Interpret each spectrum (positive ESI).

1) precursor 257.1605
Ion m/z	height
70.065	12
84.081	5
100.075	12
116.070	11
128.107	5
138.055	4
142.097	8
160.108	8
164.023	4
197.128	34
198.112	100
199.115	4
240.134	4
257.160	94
C11H21N4O3+; most likely C11H20N4O3 as [M+H]+. No structure assigned. It comes off at 0.5 min.
Chance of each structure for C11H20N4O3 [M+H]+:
  N=C(N)NCCCCC(=O)N1CCCC1C(=O)O (in silico) (20%)
  none of these (80%)
Peak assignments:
  257.160 C11H21N4O3+ precursor
  198.112 C10H16NO3+ loss of CH5N3
  197.128 C10H17N2O2+ loss of CH4N2O
  160.108 C6H14N3O2+ loss of C5H7NO
  142.097 C6H12N3O+
  138.055 C7H8NO2+
  128.107 C7H14NO+
  116.070 C5H10NO2+
  100.075 C5H10NO+
  84.081 C5H10N+
  70.065 C4H8N+

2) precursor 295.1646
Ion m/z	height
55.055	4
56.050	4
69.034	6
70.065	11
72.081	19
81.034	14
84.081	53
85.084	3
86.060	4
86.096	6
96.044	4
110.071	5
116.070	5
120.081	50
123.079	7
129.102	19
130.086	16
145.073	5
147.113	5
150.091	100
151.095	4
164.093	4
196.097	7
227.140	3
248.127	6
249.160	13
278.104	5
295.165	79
Composition C15H23N2O4+; not identified further. It comes off at 0.5 min.
Peak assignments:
  295.165 C15H23N2O4+ precursor
  249.160 C14H21N2O2+ loss of CH2O2
  248.127 C14H18NO3+ loss of CH5NO
  196.097 C10H14NO3+ loss of C5H9NO
  150.091 C9H12NO+
  147.113 C6H15N2O2+
  130.086 C6H12NO2+
  129.102 C6H13N2O+
  123.079 C8H11O+
  120.081 C8H10N+
  116.070 C5H10NO2+
  96.044 C5H6NO+
  86.096 C5H12N+
  86.060 C4H8NO+
  84.081 C5H10N+
  81.034 C5H5O+
  72.081 C4H10N+
  70.065 C4H8N+
  69.034 C4H5O+
  56.050 C3H6N+

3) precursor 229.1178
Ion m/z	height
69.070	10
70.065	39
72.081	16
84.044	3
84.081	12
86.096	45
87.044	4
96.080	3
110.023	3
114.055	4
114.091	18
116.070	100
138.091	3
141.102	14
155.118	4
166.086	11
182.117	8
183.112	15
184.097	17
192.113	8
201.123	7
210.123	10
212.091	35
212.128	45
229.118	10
C10H17N2O4+; most likely C10H16N2O4 as [M+H]+. No structure assigned. It comes off at 0.5 min.
Chance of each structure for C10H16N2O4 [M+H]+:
  CC(CC(N)=O)C(=O)N1CCCC1C(=O)O (33%)
  NC(=O)CCCC(=O)N1CCCC1C(=O)O (in silico) (3%)
  none of these (64%)
Peak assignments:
  229.118 C10H17N2O4+ precursor
  212.091 C10H14NO4+ loss of NH3
  201.123 C9H17N2O3+ loss of CO
  184.097 C9H14NO3+ loss of CH3NO
  183.112 C9H15N2O2+ loss of CH2O2
  166.086 C9H12NO2+ loss of CH5NO2
  155.118 C8H15N2O+ loss of C2H2O3
  141.102 C7H13N2O+ loss of C3H4O3
  116.070 C5H10NO2+
  114.091 C6H12NO+
  114.055 C5H8NO2+
  87.044 C4H7O2+
  86.096 C5H12N+
  84.081 C5H10N+
  72.081 C4H10N+
  70.065 C4H8N+
  69.070 C5H9+

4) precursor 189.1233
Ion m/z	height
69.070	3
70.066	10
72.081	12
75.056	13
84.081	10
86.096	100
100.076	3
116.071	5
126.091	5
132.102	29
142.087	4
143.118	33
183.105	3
C8H17N2O3+; most likely C8H16N2O3 as [M+H]+. No structure assigned. It comes off at 0.5 min.
Chance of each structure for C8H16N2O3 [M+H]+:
  Gly-Ile, CCC(C)C(NC(=O)CN)C(=O)O (15%)
  Gly-Leu, CC(C)CC(NC(=O)CN)C(=O)O (12%)
  none of these (73%)
Peak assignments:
  143.118 C7H15N2O+ loss of CH2O2
  132.102 C6H14NO2+ loss of C2H3NO
  126.091 C7H12NO+ loss of CH5NO2
  116.071 C5H10NO2+ loss of C3H7NO
  86.096 C5H12N+
  84.081 C5H10N+
  75.056 C2H7N2O+
  72.081 C4H10N+
  70.066 C4H8N+

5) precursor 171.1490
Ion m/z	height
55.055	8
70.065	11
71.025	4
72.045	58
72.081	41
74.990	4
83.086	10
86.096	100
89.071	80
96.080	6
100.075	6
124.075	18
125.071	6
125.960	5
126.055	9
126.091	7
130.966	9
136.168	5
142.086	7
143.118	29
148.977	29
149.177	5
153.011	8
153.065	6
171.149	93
C9H19N2O+; most likely C9H18N2O as [M+H]+. No structure assigned. It comes off at 0.6 min.
Peak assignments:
  171.149 C9H19N2O+ precursor
  143.118 C7H15N2O+ loss of C2H4
  126.091 C7H12NO+ loss of C2H7N
  100.075 C5H10NO+ loss of C4H9N
  96.080 C6H10N+ loss of C3H9NO
  89.071 C3H9N2O+ loss of C6H10
  86.096 C5H12N+ loss of C4H7NO
  83.086 C6H11+ loss of C3H8N2O
  72.081 C4H10N+ loss of C5H9NO
  72.045 C3H6NO+ loss of C6H13N
  70.065 C4H8N+
  55.055 C4H7+

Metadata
Source: Mus musculus
Instrument: Q Exactive
Run details: latitude and longitude as deposited: 42.06 N, 87.67 W; time: surgery; treatment: MV; material: stool; sleep: ad libitum; strain: C57BL/6N; extract: methanol-water (1:1); method: C18 reverse phase, positive mode, Q Exactive
Study: ONR Primary - Stool
Tags: sleep, GNPS, ONR, Stool, Metabolomics
MassIVE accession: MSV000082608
